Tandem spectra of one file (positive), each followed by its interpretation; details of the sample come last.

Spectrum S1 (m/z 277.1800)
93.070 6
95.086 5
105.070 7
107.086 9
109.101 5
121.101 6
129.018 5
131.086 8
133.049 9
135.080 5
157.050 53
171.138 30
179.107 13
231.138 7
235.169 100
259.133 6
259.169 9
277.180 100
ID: Composition C17H25O3+; not identified further. It comes off at 553 s.
Annotated peaks: 277.180 = C17H25O3+ (precursor); 259.169 = C17H23O2+ (H2O lost); 235.169 = C15H23O2+ (C2H2O lost); 231.138 = C15H19O2+ (C2H6O lost); 179.107 = C11H15O2+ (C6H10O lost); 171.138 = C10H19O2+; 135.080 = C9H11O+; 131.086 = C10H11+; 121.101 = C9H13+; 109.101 = C8H13+; 107.086 = C8H11+; 105.070 = C8H9+; 95.086 = C7H11+; 93.070 = C7H9+

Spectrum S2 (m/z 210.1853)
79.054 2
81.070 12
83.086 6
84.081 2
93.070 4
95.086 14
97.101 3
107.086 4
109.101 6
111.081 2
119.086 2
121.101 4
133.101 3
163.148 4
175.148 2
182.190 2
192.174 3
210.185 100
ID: Composition C13H24NO+; not identified further. It comes off at 553 s.
Annotated peaks: 210.185 = C13H24NO+ (precursor); 192.174 = C13H22N+ (H2O lost); 182.190 = C12H24N+ (CO lost); 175.148 = C13H19+ (H2O + NH3 lost); 163.148 = C12H19+ (CH5NO lost); 133.101 = C10H13+ (C3H11NO lost); 121.101 = C9H13+ (C4H11NO lost); 111.081 = C7H11O+ (C6H13N lost); 109.101 = C8H13+; 107.086 = C8H11+; 97.101 = C7H13+; 95.086 = C7H11+; 93.070 = C7H9+; 84.081 = C5H10N+; 83.086 = C6H11+; 81.070 = C6H9+; 79.054 = C6H7+

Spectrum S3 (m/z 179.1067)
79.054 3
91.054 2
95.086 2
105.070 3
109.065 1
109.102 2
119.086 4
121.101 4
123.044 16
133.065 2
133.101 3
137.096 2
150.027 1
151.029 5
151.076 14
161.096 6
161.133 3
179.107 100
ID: Composition C11H15O2+; not identified further. It comes off at 554 s.
Annotated peaks: 179.107 = C11H15O2+ (precursor); 161.096 = C11H13O+ (H2O lost); 151.076 = C9H11O2+ (C2H4 lost); 137.096 = C9H13O+ (C2H2O lost); 133.101 = C10H13+ (CH2O2 lost); 133.065 = C9H9O+ (C2H6O lost); 123.044 = C7H7O2+ (C4H8 lost); 121.101 = C9H13+ (C2H2O2 lost); 119.086 = C9H11+ (C2H4O2 lost); 109.102 = C8H13+ (C3H2O2 lost); 109.065 = C7H9O+ (C4H6O lost); 105.070 = C8H9+ (C3H6O2 lost); 95.086 = C7H11+ (C4H4O2 lost); 91.054 = C7H7+ (C4H8O2 lost); 79.054 = C6H7+

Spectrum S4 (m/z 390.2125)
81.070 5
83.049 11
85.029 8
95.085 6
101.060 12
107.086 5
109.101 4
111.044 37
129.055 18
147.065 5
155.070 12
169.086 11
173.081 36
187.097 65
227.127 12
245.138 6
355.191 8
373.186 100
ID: Composition C18H32NO8+; not identified further. It comes off at 554 s.
Annotated peaks: 373.186 = C18H29O8+ (NH3 lost); 245.138 = C12H21O5+; 227.127 = C12H19O4+; 187.097 = C9H15O4+; 173.081 = C8H13O4+; 169.086 = C9H13O3+; 155.070 = C8H11O3+; 147.065 = C6H11O4+; 129.055 = C6H9O3+; 111.044 = C6H7O2+; 109.101 = C8H13+; 107.086 = C8H11+; 101.060 = C5H9O2+; 95.085 = C7H11+; 85.029 = C4H5O2+; 83.049 = C5H7O+; 81.070 = C6H9+

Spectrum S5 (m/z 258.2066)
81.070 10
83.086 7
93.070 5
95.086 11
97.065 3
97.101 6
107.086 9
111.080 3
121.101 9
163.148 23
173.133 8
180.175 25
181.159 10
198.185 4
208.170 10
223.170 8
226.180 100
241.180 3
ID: Composition C14H28NO3+; not identified further. Likely class: Fatty Acyls. It comes off at 556 s.
Annotated peaks: 226.180 = C13H24NO2+ (CH4O lost); 223.170 = C14H23O2+ (H2O + NH3 lost); 208.170 = C13H22NO+ (CH6O2 lost); 198.185 = C12H24NO+ (C2H4O2 lost); 181.159 = C12H21O+ (C2H7NO2 lost); 180.175 = C12H22N+ (C2H6O3 lost); 173.133 = C13H17+ (CH11NO3 lost); 163.148 = C12H19+ (C2H9NO3 lost); 121.101 = C9H13+; 107.086 = C8H11+; 97.101 = C7H13+; 95.086 = C7H11+; 93.070 = C7H9+; 83.086 = C6H11+; 81.070 = C6H9+

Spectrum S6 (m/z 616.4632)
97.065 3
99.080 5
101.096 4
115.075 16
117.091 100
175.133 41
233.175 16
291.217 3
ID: PPG (10), CC(O)COC(C)COC(C)COC(C)COC(C)COC(C)COC(C)COC(C)COC(C)COC(C)CO or a close isomer (C30H62O11, [M+NH4]+). Likely class: Organooxygen compounds. It comes off at 556 s.
Chance of each structure for C30H62O11 [M+NH4]+: 0.48 PPG (10), CC(O)COC(C)COC(C)COC(C)COC(C)COC(C)COC(C)COC(C)COC(C)COC(C)CO; 0.10 CC(O)COC(C)COC(C)COC(C)COC(C)COCC(C)OCC(C)OCC(C)OCC(C)OCC(C)O; 0.42 not listed
Annotated peaks: 233.175 = C12H25O4+; 175.133 = C9H19O3+; 117.091 = C6H13O2+; 115.075 = C6H11O2+; 101.096 = C6H13O+; 99.080 = C6H11O+

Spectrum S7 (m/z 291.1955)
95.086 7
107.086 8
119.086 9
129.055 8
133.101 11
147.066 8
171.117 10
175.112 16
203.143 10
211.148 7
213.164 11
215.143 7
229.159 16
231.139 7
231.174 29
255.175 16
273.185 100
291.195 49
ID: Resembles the [M+H]+ spectrum of parthenolide (C=C1C(=O)OC2C1CCC(C)=CCCC1(C)OC21, m/z 249.1485); the precursor differs by +C3H6. Ion C18H27O3+, neutral C18H26O3. The formula is firmer than the structure. It comes off at 556 s.
Annotated peaks: 291.195 = C18H27O3+ (precursor); 273.185 = C18H25O2+ (H2O lost); 255.175 = C18H23O+ (2 H2O lost); 231.174 = C16H23O+ (C2H4O2 lost); 215.143 = C15H19O+ (C3H8O2 lost); 213.164 = C16H21+ (C2H6O3 lost); 203.143 = C14H19O+ (C4H8O2 lost); 175.112 = C12H15O+; 171.117 = C13H15+; 133.101 = C10H13+; 119.086 = C9H11+; 107.086 = C8H11+; 95.086 = C7H11+

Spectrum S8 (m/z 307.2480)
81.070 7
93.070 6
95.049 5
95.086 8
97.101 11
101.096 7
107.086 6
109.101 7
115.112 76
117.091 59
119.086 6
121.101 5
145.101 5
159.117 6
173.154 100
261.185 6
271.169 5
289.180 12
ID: Likely formula C16H34O5 ([M+H]+, ion C16H35O5+). Likely class: Organooxygen compounds. It comes off at 557 s.
Annotated peaks: 173.154 = C10H21O2+; 159.117 = C12H15+; 145.101 = C11H13+; 121.101 = C9H13+; 119.086 = C9H11+; 117.091 = C6H13O2+; 115.112 = C7H15O+; 109.101 = C8H13+; 107.086 = C8H11+; 101.096 = C6H13O+; 97.101 = C7H13+; 95.086 = C7H11+; 95.049 = C6H7O+; 93.070 = C7H9+; 81.070 = C6H9+

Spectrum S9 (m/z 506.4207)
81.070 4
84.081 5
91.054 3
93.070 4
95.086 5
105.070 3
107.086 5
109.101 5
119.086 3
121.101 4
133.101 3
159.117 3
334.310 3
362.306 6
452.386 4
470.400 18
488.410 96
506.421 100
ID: Composition C31H56NO4+; not identified further. It comes off at 558 s.
Annotated peaks: 506.421 = C31H56NO4+ (precursor); 488.410 = C31H54NO3+ (H2O lost); 470.400 = C31H52NO2+ (2 H2O lost); 362.306 = C23H40NO2+; 109.101 = C8H13+; 107.086 = C8H11+; 95.086 = C7H11+; 93.070 = C7H9+; 84.081 = C5H10N+; 81.070 = C6H9+

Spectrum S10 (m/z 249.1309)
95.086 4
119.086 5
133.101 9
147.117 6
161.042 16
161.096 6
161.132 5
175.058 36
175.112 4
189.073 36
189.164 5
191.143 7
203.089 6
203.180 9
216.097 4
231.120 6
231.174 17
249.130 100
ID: Composition C15H21OS+; not identified further. It comes off at 560 s.
Annotated peaks: 249.130 = C15H21OS+ (precursor); 231.120 = C15H19S+ (H2O lost); 216.097 = C14H16S+•; 203.089 = C13H15S+ (C2H6O lost); 191.143 = C13H19O+ (C2H2S lost); 189.164 = C14H21+ (COS lost); 189.073 = C12H13S+ (C3H8O lost); 175.112 = C12H15O+ (C3H6S lost); 175.058 = C11H11S+ (C4H10O lost); 161.132 = C12H17+ (C3H4OS lost); 161.096 = C11H13O+ (C4H8S lost); 161.042 = C10H9S+ (C5H12O lost); 147.117 = C11H15+; 133.101 = C10H13+; 119.086 = C9H11+; 95.086 = C7H11+

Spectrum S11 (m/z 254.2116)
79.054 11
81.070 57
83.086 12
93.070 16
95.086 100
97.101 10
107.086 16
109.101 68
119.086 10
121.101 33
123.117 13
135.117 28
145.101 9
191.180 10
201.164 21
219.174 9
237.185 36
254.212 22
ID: Composition C15H28NO2+; not identified further. It comes off at 561 s.
Annotated peaks: 254.212 = C15H28NO2+ (precursor); 237.185 = C15H25O2+ (NH3 lost); 219.174 = C15H23O+ (H2O + NH3 lost); 201.164 = C15H21+ (2 H2O + NH3 lost); 191.180 = C14H23+ (CH5NO2 lost); 135.117 = C10H15+; 123.117 = C9H15+; 121.101 = C9H13+; 119.086 = C9H11+; 109.101 = C8H13+; 107.086 = C8H11+; 97.101 = C7H13+; 95.086 = C7H11+; 93.070 = C7H9+; 83.086 = C6H11+; 81.070 = C6H9+; 79.054 = C6H7+

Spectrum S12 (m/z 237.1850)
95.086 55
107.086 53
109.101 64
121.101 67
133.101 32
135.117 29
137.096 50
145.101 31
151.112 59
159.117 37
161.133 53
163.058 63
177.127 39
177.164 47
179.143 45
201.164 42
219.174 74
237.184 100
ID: Composition C15H25O2+; not identified further. It comes off at 561 s.
Annotated peaks: 237.184 = C15H25O2+ (precursor); 219.174 = C15H23O+ (H2O lost); 201.164 = C15H21+ (2 H2O lost); 179.143 = C12H19O+ (C3H6O lost); 177.164 = C13H21+ (C2H4O2 lost); 177.127 = C12H17O+ (C3H8O lost); 161.133 = C12H17+ (C3H8O2 lost); 159.117 = C12H15+ (C3H10O2 lost); 151.112 = C10H15O+ (C5H10O lost); 137.096 = C9H13O+; 135.117 = C10H15+; 133.101 = C10H13+; 121.101 = C9H13+; 109.101 = C8H13+; 107.086 = C8H11+; 95.086 = C7H11+

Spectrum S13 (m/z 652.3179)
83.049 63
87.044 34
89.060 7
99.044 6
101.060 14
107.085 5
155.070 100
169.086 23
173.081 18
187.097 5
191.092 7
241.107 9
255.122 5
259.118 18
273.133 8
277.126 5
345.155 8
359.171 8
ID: Likely formula C29H46O15 ([M+NH4]+, ion C29H50NO15+). Likely class: Carboxylic acids and derivatives. It comes off at 562 s.
Annotated peaks: 359.171 = C17H27O8+; 345.155 = C16H25O8+; 273.133 = C13H21O6+; 259.118 = C12H19O6+; 255.122 = C13H19O5+; 241.107 = C12H17O5+; 191.092 = C8H15O5+; 187.097 = C9H15O4+; 173.081 = C8H13O4+; 169.086 = C9H13O3+; 155.070 = C8H11O3+; 107.085 = C8H11+; 101.060 = C5H9O2+; 99.044 = C5H7O2+; 89.060 = C4H9O2+; 87.044 = C4H7O2+; 83.049 = C5H7O+

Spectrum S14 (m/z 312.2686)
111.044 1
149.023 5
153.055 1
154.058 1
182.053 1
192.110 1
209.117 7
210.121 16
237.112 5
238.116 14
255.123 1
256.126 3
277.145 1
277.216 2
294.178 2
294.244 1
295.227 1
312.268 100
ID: No confident match or formula. It comes off at 563 s.

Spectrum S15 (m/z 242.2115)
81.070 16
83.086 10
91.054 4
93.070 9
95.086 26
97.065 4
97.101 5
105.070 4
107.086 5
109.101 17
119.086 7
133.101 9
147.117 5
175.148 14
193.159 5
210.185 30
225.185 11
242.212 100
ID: Composition C14H28NO2+; not identified further. It comes off at 564 s.
Annotated peaks: 242.212 = C14H28NO2+ (precursor); 225.185 = C14H25O2+ (NH3 lost); 210.185 = C13H24NO+ (CH4O lost); 193.159 = C13H21O+ (CH7NO lost); 175.148 = C13H19+ (CH9NO2 lost); 147.117 = C11H15+ (C3H13NO2 lost); 133.101 = C10H13+; 119.086 = C9H11+; 109.101 = C8H13+; 107.086 = C8H11+; 105.070 = C8H9+; 97.101 = C7H13+; 97.065 = C6H9O+; 95.086 = C7H11+; 93.070 = C7H9+; 91.054 = C7H7+; 83.086 = C6H11+; 81.070 = C6H9+

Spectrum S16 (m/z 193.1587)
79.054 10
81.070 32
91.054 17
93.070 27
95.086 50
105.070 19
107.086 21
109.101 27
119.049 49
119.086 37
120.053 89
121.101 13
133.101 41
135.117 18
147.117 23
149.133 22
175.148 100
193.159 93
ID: Composition C13H21O+; not identified further. Possibly formed in the source. It comes off at 565 s.
Annotated peaks: 193.159 = C13H21O+ (precursor); 175.148 = C13H19+ (H2O lost); 149.133 = C11H17+ (C2H4O lost); 147.117 = C11H15+ (C2H6O lost); 135.117 = C10H15+ (C3H6O lost); 133.101 = C10H13+ (C3H8O lost); 121.101 = C9H13+ (C4H8O lost); 119.086 = C9H11+ (C4H10O lost); 109.101 = C8H13+ (C5H8O lost); 107.086 = C8H11+ (C5H10O lost); 105.070 = C8H9+ (C5H12O lost); 95.086 = C7H11+ (C6H10O lost); 93.070 = C7H9+; 91.054 = C7H7+; 81.070 = C6H9+; 79.054 = C6H7+

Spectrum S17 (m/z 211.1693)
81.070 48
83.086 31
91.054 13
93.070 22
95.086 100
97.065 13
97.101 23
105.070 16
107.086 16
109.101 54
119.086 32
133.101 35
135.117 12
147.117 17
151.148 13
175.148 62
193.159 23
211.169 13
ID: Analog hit: 3-hydroxylauric acid | CCCCCCCCCC(O)CC(=O)O | [M+H-H2O]+ | delta +12.0000 | +C. That gives C13H23O2+. The link is tentative. It comes off at 565 s.
Annotated peaks: 211.169 = C13H23O2+ (precursor); 193.159 = C13H21O+ (H2O lost); 175.148 = C13H19+ (2 H2O lost); 151.148 = C11H19+ (C2H4O2 lost); 147.117 = C11H15+ (C2H8O2 lost); 135.117 = C10H15+ (C3H8O2 lost); 133.101 = C10H13+ (C3H10O2 lost); 109.101 = C8H13+; 107.086 = C8H11+; 105.070 = C8H9+; 97.101 = C7H13+; 97.065 = C6H9O+; 95.086 = C7H11+; 93.070 = C7H9+; 91.054 = C7H7+; 83.086 = C6H11+; 81.070 = C6H9+

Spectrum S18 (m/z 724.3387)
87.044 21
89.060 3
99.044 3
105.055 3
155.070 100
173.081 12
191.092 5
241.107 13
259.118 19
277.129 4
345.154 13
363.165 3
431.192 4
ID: Likely formula C32H50O17 ([M+NH4]+, ion C32H54NO17+). Likely class: Carboxylic acids and derivatives. It comes off at 568 s.
Chance of each structure for C32H50O17 [M+NH4]+: 0.24 CC(O)CC(=O)OC(C)CC(=O)OC(C)CC(=O)OC(C)CC(=O)OC(C)CC(=O)OC(C)CC(=O)OC(C)CC(=O)OC(C)CC(=O)O (in silico); 0.76 not listed
Annotated peaks: 345.154 = C16H25O8+; 277.129 = C12H21O7+; 259.118 = C12H19O6+; 241.107 = C12H17O5+; 191.092 = C8H15O5+; 173.081 = C8H13O4+; 155.070 = C8H11O3+; 87.044 = C4H7O2+

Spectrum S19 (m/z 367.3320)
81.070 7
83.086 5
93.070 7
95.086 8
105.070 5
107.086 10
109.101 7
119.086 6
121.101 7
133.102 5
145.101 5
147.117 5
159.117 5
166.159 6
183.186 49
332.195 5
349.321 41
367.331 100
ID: Tentative composition C22H43N2O2+. It comes off at 568 s.
Annotated peaks: 367.331 = C22H43N2O2+ (precursor); 349.321 = C22H41N2O+ (H2O lost); 183.186 = C11H23N2+; 166.159 = C11H20N+; 159.117 = C12H15+; 147.117 = C11H15+; 145.101 = C11H13+; 133.102 = C10H13+; 121.101 = C9H13+; 119.086 = C9H11+; 109.101 = C8H13+; 107.086 = C8H11+; 105.070 = C8H9+; 95.086 = C7H11+; 93.070 = C7H9+; 83.086 = C6H11+; 81.070 = C6H9+

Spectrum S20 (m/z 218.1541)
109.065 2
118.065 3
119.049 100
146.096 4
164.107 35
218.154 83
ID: Likely formula C14H19NO ([M+H]+, ion C14H20NO+). Likely class: Benzene and substituted derivatives. It comes off at 569 s.
Annotated peaks: 218.154 = C14H20NO+ (precursor); 164.107 = C10H14NO+ (C4H6 lost); 119.049 = C8H7O+ (C6H13N lost)

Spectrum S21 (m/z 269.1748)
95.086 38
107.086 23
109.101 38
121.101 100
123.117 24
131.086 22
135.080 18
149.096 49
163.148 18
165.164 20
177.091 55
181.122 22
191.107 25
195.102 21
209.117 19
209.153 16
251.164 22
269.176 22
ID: Likely formula C15H24O4 ([M+H]+, ion C15H25O4+). It comes off at 569 s.
Annotated peaks: 269.176 = C15H25O4+ (precursor); 251.164 = C15H23O3+ (H2O lost); 209.153 = C13H21O2+ (C2H4O2 lost); 209.117 = C12H17O3+ (C3H8O lost); 195.102 = C11H15O3+ (C4H10O lost); 191.107 = C12H15O2+ (C3H10O2 lost); 181.122 = C11H17O2+ (C4H8O2 lost); 165.164 = C12H21+; 163.148 = C12H19+; 149.096 = C10H13O+; 135.080 = C9H11O+; 131.086 = C10H11+; 123.117 = C9H15+; 121.101 = C9H13+; 109.101 = C8H13+; 107.086 = C8H11+; 95.086 = C7H11+

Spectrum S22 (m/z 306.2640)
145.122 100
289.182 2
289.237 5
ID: Tentative composition C16H36NO4+. It comes off at 569 s.
Annotated peaks: 289.237 = C16H33O4+ (NH3 lost); 145.122 = C8H17O2+

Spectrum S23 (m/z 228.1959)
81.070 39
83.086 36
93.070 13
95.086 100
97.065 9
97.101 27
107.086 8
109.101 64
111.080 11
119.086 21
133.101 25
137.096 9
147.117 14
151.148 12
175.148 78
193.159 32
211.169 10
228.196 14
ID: Composition C13H26NO2+; not identified further. Likely class: Fatty Acyls. It comes off at 571 s.
Annotated peaks: 228.196 = C13H26NO2+ (precursor); 211.169 = C13H23O2+ (NH3 lost); 193.159 = C13H21O+ (H2O + NH3 lost); 175.148 = C13H19+ (2 H2O + NH3 lost); 151.148 = C11H19+ (C2H7NO2 lost); 147.117 = C11H15+ (C2H11NO2 lost); 133.101 = C10H13+ (C3H13NO2 lost); 119.086 = C9H11+; 111.080 = C7H11O+; 109.101 = C8H13+; 107.086 = C8H11+; 97.101 = C7H13+; 97.065 = C6H9O+; 95.086 = C7H11+; 93.070 = C7H9+; 83.086 = C6H11+; 81.070 = C6H9+

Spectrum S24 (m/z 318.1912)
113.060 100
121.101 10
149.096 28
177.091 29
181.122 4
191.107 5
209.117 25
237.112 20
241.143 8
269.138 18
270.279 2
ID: Likely formula C15H24O6 ([M+NH4]+, ion C15H28NO6+). It comes off at 572 s.
Annotated peaks: 269.138 = C14H21O5+ (CH7NO lost); 241.143 = C13H21O4+ (C2H7NO2 lost); 237.112 = C13H17O4+ (C2H11NO2 lost); 209.117 = C12H17O3+; 191.107 = C12H15O2+; 149.096 = C10H13O+; 121.101 = C9H13+; 113.060 = C6H9O2+

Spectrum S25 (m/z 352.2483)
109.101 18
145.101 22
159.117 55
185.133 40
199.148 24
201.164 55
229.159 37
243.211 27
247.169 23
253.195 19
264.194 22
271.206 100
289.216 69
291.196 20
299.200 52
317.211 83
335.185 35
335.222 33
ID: Likely formula C20H30O4 ([M+NH4]+, ion C20H34NO4+). It comes off at 573 s.
Annotated peaks: 335.222 = C20H31O4+ (NH3 lost); 317.211 = C20H29O3+ (H2O + NH3 lost); 299.200 = C20H27O2+ (2 H2O + NH3 lost); 291.196 = C18H27O3+ (C2H7NO lost); 289.216 = C19H29O2+ (CH5NO2 lost); 271.206 = C19H27O+ (CH7NO3 lost); 253.195 = C19H25+ (CH9NO4 lost); 247.169 = C16H23O2+; 243.211 = C18H27+; 201.164 = C15H21+; 185.133 = C14H17+; 159.117 = C12H15+; 145.101 = C11H13+; 109.101 = C8H13+

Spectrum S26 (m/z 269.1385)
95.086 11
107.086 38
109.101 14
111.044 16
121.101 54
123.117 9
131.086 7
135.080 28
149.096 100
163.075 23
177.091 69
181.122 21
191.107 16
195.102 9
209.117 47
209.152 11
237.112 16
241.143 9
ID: Composition C14H21O5+; not identified further. It comes off at 573 s.
Annotated peaks: 241.143 = C13H21O4+ (CO lost); 237.112 = C13H17O4+ (CH4O lost); 209.117 = C12H17O3+ (C2H4O2 lost); 195.102 = C11H15O3+ (C3H6O2 lost); 191.107 = C12H15O2+ (C2H6O3 lost); 181.122 = C11H17O2+ (C3H4O3 lost); 177.091 = C11H13O2+ (C3H8O3 lost); 163.075 = C10H11O2+; 149.096 = C10H13O+; 135.080 = C9H11O+; 131.086 = C10H11+; 123.117 = C9H15+; 121.101 = C9H13+; 111.044 = C6H7O2+; 109.101 = C8H13+; 107.086 = C8H11+; 95.086 = C7H11+

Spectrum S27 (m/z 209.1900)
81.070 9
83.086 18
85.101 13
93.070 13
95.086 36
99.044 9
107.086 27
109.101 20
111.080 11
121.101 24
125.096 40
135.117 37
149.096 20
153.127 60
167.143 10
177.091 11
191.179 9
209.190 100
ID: Composition C14H25O+; not identified further. It comes off at 574 s.
Annotated peaks: 209.190 = C14H25O+ (precursor); 191.179 = C14H23+ (H2O lost); 167.143 = C11H19O+ (C3H6 lost); 153.127 = C10H17O+ (C4H8 lost); 135.117 = C10H15+ (C4H10O lost); 125.096 = C8H13O+ (C6H12 lost); 121.101 = C9H13+ (C5H12O lost); 111.080 = C7H11O+ (C7H14 lost); 109.101 = C8H13+; 107.086 = C8H11+; 95.086 = C7H11+; 93.070 = C7H9+; 85.101 = C6H13+; 83.086 = C6H11+; 81.070 = C6H9+

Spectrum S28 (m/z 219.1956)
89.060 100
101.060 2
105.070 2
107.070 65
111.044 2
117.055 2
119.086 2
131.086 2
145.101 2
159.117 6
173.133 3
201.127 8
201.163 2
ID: Likely formula C12H26O3 ([M+H]+, ion C12H27O3+). It comes off at 575 s.
Annotated peaks: 107.070 = C4H11O3+

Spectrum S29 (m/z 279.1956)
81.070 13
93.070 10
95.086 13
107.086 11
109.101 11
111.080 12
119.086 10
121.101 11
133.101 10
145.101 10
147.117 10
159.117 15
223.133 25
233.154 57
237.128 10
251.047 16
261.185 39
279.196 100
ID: Likely formula C17H26O3 ([M+H]+, ion C17H27O3+). It comes off at 581 s.
Annotated peaks: 279.196 = C17H27O3+ (precursor); 261.185 = C17H25O2+ (H2O lost); 233.154 = C15H21O2+ (C2H6O lost); 223.133 = C13H19O3+ (C4H8 lost); 159.117 = C12H15+; 147.117 = C11H15+; 145.101 = C11H13+; 133.101 = C10H13+; 121.101 = C9H13+; 119.086 = C9H11+; 111.080 = C7H11O+; 109.101 = C8H13+; 107.086 = C8H11+; 95.086 = C7H11+; 93.070 = C7H9+; 81.070 = C6H9+

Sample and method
Source given for the study: environmental samples
Mass spectrometer: Q Exactive
Study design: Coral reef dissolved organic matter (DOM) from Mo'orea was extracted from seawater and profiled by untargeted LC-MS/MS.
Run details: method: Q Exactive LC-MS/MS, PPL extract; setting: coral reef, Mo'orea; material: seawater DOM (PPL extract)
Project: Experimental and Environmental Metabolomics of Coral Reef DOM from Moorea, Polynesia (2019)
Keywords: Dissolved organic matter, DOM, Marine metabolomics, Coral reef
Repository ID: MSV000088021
